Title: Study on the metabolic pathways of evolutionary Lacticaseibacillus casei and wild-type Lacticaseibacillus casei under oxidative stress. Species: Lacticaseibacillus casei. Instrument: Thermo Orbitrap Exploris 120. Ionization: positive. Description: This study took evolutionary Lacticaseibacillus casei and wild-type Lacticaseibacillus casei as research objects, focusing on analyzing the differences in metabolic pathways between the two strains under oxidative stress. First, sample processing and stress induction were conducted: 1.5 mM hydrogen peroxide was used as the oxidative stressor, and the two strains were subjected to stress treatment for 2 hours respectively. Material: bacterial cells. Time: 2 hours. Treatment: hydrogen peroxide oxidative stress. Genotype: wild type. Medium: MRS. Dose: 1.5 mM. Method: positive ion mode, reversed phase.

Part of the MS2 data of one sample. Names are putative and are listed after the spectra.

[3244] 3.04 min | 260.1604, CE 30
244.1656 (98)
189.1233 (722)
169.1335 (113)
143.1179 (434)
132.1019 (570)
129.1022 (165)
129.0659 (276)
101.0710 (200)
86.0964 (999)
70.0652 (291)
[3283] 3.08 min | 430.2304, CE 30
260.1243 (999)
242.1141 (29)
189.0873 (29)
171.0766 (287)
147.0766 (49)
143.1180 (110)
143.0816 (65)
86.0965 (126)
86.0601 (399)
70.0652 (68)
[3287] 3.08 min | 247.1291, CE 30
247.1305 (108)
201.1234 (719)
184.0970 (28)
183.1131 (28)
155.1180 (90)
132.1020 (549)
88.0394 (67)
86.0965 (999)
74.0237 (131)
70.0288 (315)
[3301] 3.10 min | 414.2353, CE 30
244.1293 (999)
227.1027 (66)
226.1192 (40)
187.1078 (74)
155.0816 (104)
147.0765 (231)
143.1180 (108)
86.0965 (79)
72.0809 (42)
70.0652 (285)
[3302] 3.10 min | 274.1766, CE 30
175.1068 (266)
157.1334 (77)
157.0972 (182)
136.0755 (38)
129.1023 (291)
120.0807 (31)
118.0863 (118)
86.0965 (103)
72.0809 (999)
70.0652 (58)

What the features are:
3244 (260.1604): Level 3: related to the [M+H]+ ion of Gly-Ile, CCC(C)C(NC(=O)CN)C(=O)O, with +C3H5NO (+71.0371 Da). So [M+H]+ of C11H21N3O4. Treat the relationship as a lead only.
3283 (430.2304): C18H32N5O7+; most likely C18H31N5O7 as [M+H]+. No structure assigned. Likely class: Carboxylic acids and derivatives.
Candidates for C18H31N5O7 [M+H]+, with the chance of each: CC(C)CC(NC(=O)CN)C(=O)N1CC(O)CC1C(=O)NCC(=O)NC(C)C(=O)O (in silico) (0.08); CCC(C)C(NC(=O)CN)C(=O)N1CC(O)CC1C(=O)NCC(=O)NC(C)C(=O)O (in silico) (0.03); other (0.89)
3287 (247.1291): Ion formula C10H19N2O5+; adduct and structure open.
3301 (414.2353): C18H32N5O6+; most likely C18H31N5O6 as [M+H]+. No structure assigned.
Candidates for C18H31N5O6 [M+H]+, with the chance of each: CC(C)CC(NC(=O)CN)C(=O)N1CCCC1C(=O)NC(CCC(N)=O)C(=O)O (in silico) (0.06); CCC(C)C(NC(=O)CN)C(=O)N1CCCC1C(=O)NC(CCC(N)=O)C(=O)O (in silico) (0.05); other (0.89)
3302 (274.1766): Level 3: related to the [M+H]+ ion of Gly-Val, CC(C)C(NC(=O)CN)C(=O)O, with +C5H9NO (+99.0684 Da). Formula C12H23N3O4, [M+H]+. The scaffold is a hypothesis.
